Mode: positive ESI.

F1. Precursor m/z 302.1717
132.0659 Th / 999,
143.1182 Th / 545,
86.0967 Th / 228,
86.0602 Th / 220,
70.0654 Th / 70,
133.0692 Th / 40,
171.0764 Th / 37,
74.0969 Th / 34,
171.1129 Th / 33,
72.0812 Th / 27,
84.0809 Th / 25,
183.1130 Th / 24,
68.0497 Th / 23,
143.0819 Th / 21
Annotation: Ion C13H24N3O5+, likely [M+H]+ of C13H23N3O5; structure open. Likely class: Carboxylic acids and derivatives. (p = 0.98). Elutes at 0.7 min.
Candidates for C13H23N3O5 [M+H]+, with the chance of each: CC(C)CC(NC(=O)CN)C(=O)N1CC(O)CC1C(=O)O (0.27); CCC(C)C(NC(=O)CN)C(=O)N1CC(O)CC1C(=O)O (in silico) (0.06); other (0.67)
Assigned peaks: m/z 70.0654 C4H8N+; m/z 86.0602 C4H8NO+; m/z 86.0967 C5H12N+; m/z 132.0659 C5H10NO3+; m/z 143.1182 C7H15N2O+

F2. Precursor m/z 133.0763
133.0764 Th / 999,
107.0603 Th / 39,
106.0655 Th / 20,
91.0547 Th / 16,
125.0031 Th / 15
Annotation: The ion is C8H9N2+. (p = 0.99). Elutes at 0.7 min.
Assigned peaks: m/z 91.0547 C7H7+; m/z 106.0655 C7H8N+; m/z 107.0603 C6H7N2+; m/z 133.0764 C8H9N2+ precursor

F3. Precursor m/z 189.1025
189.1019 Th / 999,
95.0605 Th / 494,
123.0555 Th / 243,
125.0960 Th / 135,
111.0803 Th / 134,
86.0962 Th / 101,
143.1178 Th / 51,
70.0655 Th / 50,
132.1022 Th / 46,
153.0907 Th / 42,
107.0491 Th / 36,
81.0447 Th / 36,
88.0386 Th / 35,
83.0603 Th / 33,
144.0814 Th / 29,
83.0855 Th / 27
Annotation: Ion formula probably C11H13N2O+. (p = 0.55). Elutes at 0.7 min.
Assigned peaks: m/z 70.0655 C4H8N+; m/z 81.0447 C4H5N2+; m/z 83.0603 C4H7N2+; m/z 95.0605 C5H7N2+; m/z 107.0491 C7H7O+; m/z 111.0803 C7H11O+; m/z 123.0555 C6H7N2O+; m/z 144.0814 C10H10N+; m/z 189.1019 C11H13N2O+ precursor

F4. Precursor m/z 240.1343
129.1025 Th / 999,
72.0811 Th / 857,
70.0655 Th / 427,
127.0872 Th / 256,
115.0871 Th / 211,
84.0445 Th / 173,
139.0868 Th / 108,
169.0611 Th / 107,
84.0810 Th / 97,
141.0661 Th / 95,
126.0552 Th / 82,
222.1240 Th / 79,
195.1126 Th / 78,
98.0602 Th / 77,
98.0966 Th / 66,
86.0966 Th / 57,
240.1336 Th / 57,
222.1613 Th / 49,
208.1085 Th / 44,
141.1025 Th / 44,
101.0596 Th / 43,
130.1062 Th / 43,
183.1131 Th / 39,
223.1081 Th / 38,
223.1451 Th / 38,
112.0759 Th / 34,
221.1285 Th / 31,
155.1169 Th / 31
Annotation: Ion C11H18N3O3+, likely [M+H]+ of C11H17N3O3; structure open. (p = 0.76). Elutes at 0.8 min.
Candidates for C11H17N3O3 [M+H]+, with the chance of each: O=C1CCC(C(=O)NCC(=O)N2CCCC2)N1 (0.21); other (0.79)
Assigned peaks: m/z 70.0655 C4H8N+; m/z 72.0811 C4H10N+; m/z 84.0445 C4H6NO+; m/z 84.0810 C5H10N+; m/z 86.0966 C5H12N+; m/z 98.0602 C5H8NO+; m/z 98.0966 C6H12N+; m/z 101.0596 C5H9O2+; m/z 115.0871 C5H11N2O+; m/z 126.0552 C6H8NO2+; m/z 127.0872 C6H11N2O+; m/z 129.1025 C6H13N2O+; m/z 139.0868 C7H11N2O+; m/z 141.0661 C6H9N2O2+; m/z 141.1025 C7H13N2O+; m/z 169.0611 C7H9N2O3+; m/z 195.1126 C10H15N2O2+; m/z 208.1085 C10H14N3O2+; m/z 222.1240 C11H16N3O2+; m/z 240.1336 C11H18N3O3+ precursor

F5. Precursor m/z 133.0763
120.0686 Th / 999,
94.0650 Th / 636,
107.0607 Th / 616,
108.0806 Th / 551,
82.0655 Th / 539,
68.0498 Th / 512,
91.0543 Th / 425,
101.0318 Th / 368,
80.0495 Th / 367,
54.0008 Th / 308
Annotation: The ion is C8H9N2+. (p = 0.97). Elutes at 0.8 min.
Assigned peaks: m/z 68.0498 C4H6N+; m/z 80.0495 C5H6N+; m/z 91.0543 C7H7+; m/z 94.0650 C6H8N+; m/z 107.0607 C6H7N2+; m/z 120.0686 C7H8N2+•

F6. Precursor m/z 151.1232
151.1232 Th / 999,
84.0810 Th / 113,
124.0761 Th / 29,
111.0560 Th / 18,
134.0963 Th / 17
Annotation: Ion C9H15N2+, likely [M+H]+ of C9H14N2; structure open. (p = 0.90). Elutes at 0.8 min.
Candidates for C9H14N2 [M+H]+, with the chance of each: 5-(2,3-dihydro-1H-pyrrol-5-ylmethyl)-2,3-dihydro-1H-pyrrole, C1=C(CC2=CCCN2)NCC1 (0.09); C=C(C)C=CNC(=C)C=CN (0.06); other (0.85)
Assigned peaks: m/z 84.0810 C5H10N+; m/z 134.0963 C9H12N+; m/z 151.1232 C9H15N2+ precursor

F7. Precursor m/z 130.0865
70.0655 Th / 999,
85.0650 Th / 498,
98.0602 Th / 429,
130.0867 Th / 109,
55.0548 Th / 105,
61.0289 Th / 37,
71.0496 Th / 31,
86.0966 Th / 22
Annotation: The ion is C6H12NO2+. (p = 1.00). Elutes at 0.8 min.
Assigned peaks: m/z 55.0548 C4H7+; m/z 70.0655 C4H8N+; m/z 85.0650 C5H9O+; m/z 98.0602 C5H8NO+; m/z 130.0867 C6H12NO2+ precursor

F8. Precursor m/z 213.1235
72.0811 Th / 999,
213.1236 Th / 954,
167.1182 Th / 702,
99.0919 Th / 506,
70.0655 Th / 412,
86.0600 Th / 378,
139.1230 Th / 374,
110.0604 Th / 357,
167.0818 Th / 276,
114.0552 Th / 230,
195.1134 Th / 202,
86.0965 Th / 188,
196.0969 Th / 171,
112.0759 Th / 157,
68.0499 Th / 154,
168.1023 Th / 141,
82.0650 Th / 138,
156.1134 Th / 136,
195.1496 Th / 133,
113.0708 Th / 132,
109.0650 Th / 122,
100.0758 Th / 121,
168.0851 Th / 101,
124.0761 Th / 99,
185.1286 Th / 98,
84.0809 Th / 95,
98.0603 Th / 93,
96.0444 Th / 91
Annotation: Ion C10H17N2O3+, likely [M+H]+ of C10H16N2O3; structure open. Likely class: Carboxylic acids and derivatives. (p = 0.93). Elutes at 0.8 min.
Assigned peaks: m/z 68.0499 C4H6N+; m/z 70.0655 C4H8N+; m/z 72.0811 C4H10N+; m/z 82.0650 C5H8N+; m/z 84.0809 C5H10N+; m/z 86.0600 C4H8NO+; m/z 86.0965 C5H12N+; m/z 96.0444 C5H6NO+; m/z 98.0603 C5H8NO+; m/z 99.0919 C5H11N2+; m/z 100.0758 C5H10NO+; m/z 109.0650 C7H9O+; m/z 110.0604 C6H8NO+; m/z 112.0759 C6H10NO+; m/z 113.0708 C5H9N2O+; m/z 114.0552 C5H8NO2+; m/z 124.0761 C7H10NO+; m/z 139.1230 C8H15N2+; m/z 167.0818 C8H11N2O2+; m/z 167.1182 C9H15N2O+; m/z 168.1023 C9H14NO2+; m/z 185.1286 C9H17N2O2+; m/z 195.1134 C10H15N2O2+; m/z 196.0969 C10H14NO3+; m/z 213.1236 C10H17N2O3+ precursor

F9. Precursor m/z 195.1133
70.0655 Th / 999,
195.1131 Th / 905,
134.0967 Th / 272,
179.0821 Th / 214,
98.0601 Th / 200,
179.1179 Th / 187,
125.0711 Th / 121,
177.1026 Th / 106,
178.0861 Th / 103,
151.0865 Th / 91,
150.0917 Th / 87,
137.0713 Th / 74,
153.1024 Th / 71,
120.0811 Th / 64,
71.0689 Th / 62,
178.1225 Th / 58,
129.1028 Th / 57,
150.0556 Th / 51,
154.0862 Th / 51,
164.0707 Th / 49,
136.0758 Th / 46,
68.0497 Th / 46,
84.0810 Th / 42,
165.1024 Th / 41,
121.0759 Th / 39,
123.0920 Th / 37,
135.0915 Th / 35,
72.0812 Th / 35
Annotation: The ion is C10H15N2O2+. (p = 0.99). Elutes at 0.8 min.
Assigned peaks: m/z 68.0497 C4H6N+; m/z 70.0655 C4H8N+; m/z 84.0810 C5H10N+; m/z 98.0601 C5H8NO+; m/z 120.0811 C8H10N+; m/z 125.0711 C6H9N2O+; m/z 129.1028 C6H13N2O+; m/z 134.0967 C9H12N+; m/z 136.0758 C8H10NO+; m/z 137.0713 C7H9N2O+; m/z 150.0556 C8H8NO2+; m/z 150.0917 C9H12NO+; m/z 151.0865 C8H11N2O+; m/z 153.1024 C8H13N2O+; m/z 154.0862 C8H12NO2+; m/z 164.0707 C9H10NO2+; m/z 165.1024 C9H13N2O+; m/z 177.1026 C10H13N2O+; m/z 178.0861 C10H12NO2+; m/z 179.0821 C9H11N2O2+; m/z 195.1131 C10H15N2O2+ precursor

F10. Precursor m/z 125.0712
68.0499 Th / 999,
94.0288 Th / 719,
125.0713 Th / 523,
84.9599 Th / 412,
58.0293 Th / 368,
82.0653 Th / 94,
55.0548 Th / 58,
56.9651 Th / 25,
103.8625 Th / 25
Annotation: The ion is C6H9N2O+. Possibly formed in the source. (p = 0.99). Elutes at 0.8 min.
Assigned peaks: m/z 55.0548 C4H7+; m/z 58.0293 C2H4NO+; m/z 68.0499 C4H6N+; m/z 82.0653 C5H8N+; m/z 94.0288 C5H4NO+; m/z 125.0713 C6H9N2O+ precursor

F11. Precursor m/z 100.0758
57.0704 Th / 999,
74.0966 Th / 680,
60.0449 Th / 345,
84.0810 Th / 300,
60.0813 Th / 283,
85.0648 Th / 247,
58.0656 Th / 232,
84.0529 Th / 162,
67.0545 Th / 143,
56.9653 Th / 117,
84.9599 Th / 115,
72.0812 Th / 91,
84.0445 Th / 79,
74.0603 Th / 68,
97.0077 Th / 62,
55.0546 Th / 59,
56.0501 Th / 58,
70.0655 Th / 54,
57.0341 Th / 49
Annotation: The ion is C5H10NO+. (p = 0.99). Elutes at 0.8 min.
Candidates, with the chance of each: Butyl isocyanate, CCCCN=C=O as [M+H]+ (0.15); Cyclopentenone, O=C1C=CCC1 as [M+NH4]+ (0.04); other (0.81)
Assigned peaks: m/z 55.0546 C4H7+; m/z 56.0501 C3H6N+; m/z 57.0341 C3H5O+; m/z 57.0704 C4H9+; m/z 58.0656 C3H8N+; m/z 60.0449 C2H6NO+; m/z 70.0655 C4H8N+; m/z 72.0812 C4H10N+; m/z 74.0603 C3H8NO+; m/z 84.0445 C4H6NO+

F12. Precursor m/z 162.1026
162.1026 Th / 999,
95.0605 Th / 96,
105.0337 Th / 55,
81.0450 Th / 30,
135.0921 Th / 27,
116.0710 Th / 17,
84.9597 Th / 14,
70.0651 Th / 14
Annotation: The ion is C9H12N3+. (p = 0.97). Elutes at 0.8 min.
Assigned peaks: m/z 70.0651 C4H8N+; m/z 81.0450 C4H5N2+; m/z 95.0605 C5H7N2+; m/z 135.0921 C8H11N2+; m/z 162.1026 C9H12N3+ precursor

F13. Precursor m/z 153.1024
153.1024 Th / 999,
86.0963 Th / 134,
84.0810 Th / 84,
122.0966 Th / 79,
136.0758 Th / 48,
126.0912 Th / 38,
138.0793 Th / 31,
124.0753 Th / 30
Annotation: The ion is C8H13N2O+. (p = 0.99). Elutes at 0.8 min.
Assigned peaks: m/z 84.0810 C5H10N+; m/z 86.0963 C5H12N+; m/z 124.0753 C7H10NO+; m/z 126.0912 C7H12NO+; m/z 136.0758 C8H10NO+; m/z 138.0793 C7H10N2O+•; m/z 153.1024 C8H13N2O+ precursor

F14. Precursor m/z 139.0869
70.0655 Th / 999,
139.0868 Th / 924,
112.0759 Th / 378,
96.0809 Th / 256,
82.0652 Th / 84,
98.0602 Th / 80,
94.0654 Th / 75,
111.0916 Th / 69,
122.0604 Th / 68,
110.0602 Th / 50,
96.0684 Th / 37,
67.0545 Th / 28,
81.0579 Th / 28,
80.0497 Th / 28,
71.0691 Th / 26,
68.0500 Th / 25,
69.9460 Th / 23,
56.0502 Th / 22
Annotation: The ion is C7H11N2O+. (p = 0.98). Elutes at 0.8 min.
Assigned peaks: m/z 70.0655 C4H8N+; m/z 82.0652 C5H8N+; m/z 94.0654 C6H8N+; m/z 96.0809 C6H10N+; m/z 98.0602 C5H8NO+; m/z 110.0602 C6H8NO+; m/z 111.0916 C6H11N2+; m/z 112.0759 C6H10NO+; m/z 122.0604 C7H8NO+; m/z 139.0868 C7H11N2O+ precursor

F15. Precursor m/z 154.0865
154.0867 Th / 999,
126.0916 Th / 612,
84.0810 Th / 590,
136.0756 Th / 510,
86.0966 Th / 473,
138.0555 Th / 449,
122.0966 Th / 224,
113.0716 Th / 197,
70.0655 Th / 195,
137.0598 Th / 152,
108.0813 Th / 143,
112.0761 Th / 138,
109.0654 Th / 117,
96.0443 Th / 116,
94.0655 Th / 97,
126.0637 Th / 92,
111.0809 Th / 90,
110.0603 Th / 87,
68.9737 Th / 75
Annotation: The ion is C8H12NO2+. (p = 1.00). Elutes at 0.8 min.
Assigned peaks: m/z 70.0655 C4H8N+; m/z 84.0810 C5H10N+; m/z 94.0655 C6H8N+; m/z 96.0443 C5H6NO+; m/z 108.0813 C7H10N+; m/z 109.0654 C7H9O+; m/z 110.0603 C6H8NO+; m/z 111.0809 C7H11O+; m/z 112.0761 C6H10NO+; m/z 126.0916 C7H12NO+; m/z 136.0756 C8H10NO+; m/z 137.0598 C8H9O2+; m/z 138.0555 C7H8NO2+; m/z 154.0867 C8H12NO2+ precursor

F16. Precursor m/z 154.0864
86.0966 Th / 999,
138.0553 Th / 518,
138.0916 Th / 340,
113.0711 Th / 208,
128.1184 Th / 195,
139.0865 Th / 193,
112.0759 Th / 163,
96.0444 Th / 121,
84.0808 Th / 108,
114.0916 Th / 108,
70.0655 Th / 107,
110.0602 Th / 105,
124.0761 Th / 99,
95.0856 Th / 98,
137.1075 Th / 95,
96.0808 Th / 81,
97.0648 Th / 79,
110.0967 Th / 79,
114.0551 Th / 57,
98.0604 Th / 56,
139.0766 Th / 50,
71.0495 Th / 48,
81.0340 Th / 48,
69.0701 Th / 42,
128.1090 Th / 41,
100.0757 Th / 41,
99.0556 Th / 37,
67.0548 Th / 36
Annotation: The ion is C8H12NO2+. (p = 0.95). Elutes at 0.8 min.
Assigned peaks: m/z 69.0701 C5H9+; m/z 70.0655 C4H8N+; m/z 71.0495 C4H7O+; m/z 81.0340 C5H5O+; m/z 84.0808 C5H10N+; m/z 95.0856 C7H11+; m/z 96.0444 C5H6NO+; m/z 96.0808 C6H10N+; m/z 97.0648 C6H9O+; m/z 98.0604 C5H8NO+; m/z 100.0757 C5H10NO+; m/z 110.0602 C6H8NO+; m/z 110.0967 C7H12N+; m/z 112.0759 C6H10NO+; m/z 114.0551 C5H8NO2+; m/z 124.0761 C7H10NO+; m/z 138.0553 C7H8NO2+

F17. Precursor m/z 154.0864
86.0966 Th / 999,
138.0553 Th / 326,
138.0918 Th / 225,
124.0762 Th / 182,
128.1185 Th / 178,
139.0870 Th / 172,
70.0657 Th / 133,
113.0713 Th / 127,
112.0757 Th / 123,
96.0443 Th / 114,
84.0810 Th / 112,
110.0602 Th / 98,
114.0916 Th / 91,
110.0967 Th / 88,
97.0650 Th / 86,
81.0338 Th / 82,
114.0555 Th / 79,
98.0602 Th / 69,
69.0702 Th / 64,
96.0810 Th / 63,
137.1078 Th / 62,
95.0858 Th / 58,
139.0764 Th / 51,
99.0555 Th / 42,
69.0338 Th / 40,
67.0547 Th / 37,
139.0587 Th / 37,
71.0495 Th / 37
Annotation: The ion is C8H12NO2+. (p = 0.95). Elutes at 0.8 min.
Assigned peaks: m/z 69.0702 C5H9+; m/z 70.0657 C4H8N+; m/z 81.0338 C5H5O+; m/z 84.0810 C5H10N+; m/z 95.0858 C7H11+; m/z 96.0443 C5H6NO+; m/z 96.0810 C6H10N+; m/z 97.0650 C6H9O+; m/z 98.0602 C5H8NO+; m/z 110.0602 C6H8NO+; m/z 110.0967 C7H12N+; m/z 112.0757 C6H10NO+; m/z 114.0555 C5H8NO2+; m/z 124.0762 C7H10NO+; m/z 138.0553 C7H8NO2+

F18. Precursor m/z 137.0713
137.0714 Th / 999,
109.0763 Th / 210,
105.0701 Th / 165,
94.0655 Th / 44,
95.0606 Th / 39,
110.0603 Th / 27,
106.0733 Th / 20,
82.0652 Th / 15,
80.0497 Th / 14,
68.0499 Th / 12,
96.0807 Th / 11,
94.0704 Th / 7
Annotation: The ion is C7H9N2O+. (p = 0.98). Elutes at 0.8 min.
Assigned peaks: m/z 68.0499 C4H6N+; m/z 80.0497 C5H6N+; m/z 82.0652 C5H8N+; m/z 94.0655 C6H8N+; m/z 95.0606 C5H7N2+; m/z 109.0763 C6H9N2+; m/z 110.0603 C6H8NO+; m/z 137.0714 C7H9N2O+ precursor

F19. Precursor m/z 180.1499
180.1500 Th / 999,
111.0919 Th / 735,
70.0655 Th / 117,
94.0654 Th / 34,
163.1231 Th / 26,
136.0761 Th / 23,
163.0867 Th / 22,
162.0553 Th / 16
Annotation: The ion is C10H18N3+. (p = 0.99). Elutes at 0.8 min.
Assigned peaks: m/z 70.0655 C4H8N+; m/z 94.0654 C6H8N+; m/z 111.0919 C6H11N2+; m/z 180.1500 C10H18N3+ precursor

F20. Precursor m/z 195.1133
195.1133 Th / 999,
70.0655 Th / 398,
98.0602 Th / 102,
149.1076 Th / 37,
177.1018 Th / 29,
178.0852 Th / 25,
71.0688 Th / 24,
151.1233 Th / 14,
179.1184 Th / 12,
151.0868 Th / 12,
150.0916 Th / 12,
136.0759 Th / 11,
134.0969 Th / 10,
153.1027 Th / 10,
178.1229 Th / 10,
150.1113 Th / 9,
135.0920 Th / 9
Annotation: The ion is C10H15N2O2+. (p = 0.99). Elutes at 0.8 min.
Assigned peaks: m/z 70.0655 C4H8N+; m/z 98.0602 C5H8NO+; m/z 149.1076 C9H13N2+; m/z 177.1018 C10H13N2O+; m/z 195.1133 C10H15N2O2+ precursor

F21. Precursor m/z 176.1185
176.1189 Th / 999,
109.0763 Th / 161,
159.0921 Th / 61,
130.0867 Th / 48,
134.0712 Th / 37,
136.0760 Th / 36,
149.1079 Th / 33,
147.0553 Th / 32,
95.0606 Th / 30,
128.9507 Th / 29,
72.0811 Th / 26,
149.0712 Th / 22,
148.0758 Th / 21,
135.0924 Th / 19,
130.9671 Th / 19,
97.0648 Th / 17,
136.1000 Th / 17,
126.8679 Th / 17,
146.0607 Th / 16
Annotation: The ion is C10H14N3+. (p = 0.97). Elutes at 0.8 min.
Assigned peaks: m/z 72.0811 C4H10N+; m/z 95.0606 C5H7N2+; m/z 109.0763 C6H9N2+; m/z 134.0712 C7H8N3+; m/z 135.0924 C8H11N2+; m/z 136.1000 C8H12N2+•; m/z 149.1079 C9H13N2+; m/z 159.0921 C10H11N2+; m/z 176.1189 C10H14N3+ precursor

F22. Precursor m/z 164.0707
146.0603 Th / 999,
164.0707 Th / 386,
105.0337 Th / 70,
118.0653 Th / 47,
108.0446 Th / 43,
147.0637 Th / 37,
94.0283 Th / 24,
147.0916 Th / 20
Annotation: The ion is C9H10NO2+. (p = 1.00). Elutes at 0.9 min.
Assigned peaks: m/z 105.0337 C7H5O+; m/z 108.0446 C6H6NO+; m/z 118.0653 C8H8N+; m/z 146.0603 C9H8NO+; m/z 164.0707 C9H10NO2+ precursor

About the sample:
Sample origin: Homo sapiens
MS platform: Q Exactive
Study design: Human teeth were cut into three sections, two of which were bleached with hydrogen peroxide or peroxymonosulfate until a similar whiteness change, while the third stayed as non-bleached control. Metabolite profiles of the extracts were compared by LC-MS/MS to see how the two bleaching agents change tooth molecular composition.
Sample metadata: material: tooth crown (enamel and dentin); method: C18 LC-MS/MS positive mode DDA, Q Exactive; treatment: peroxymonosulfate bleaching
Data set: phase 3 300 human teeth samples
Tags: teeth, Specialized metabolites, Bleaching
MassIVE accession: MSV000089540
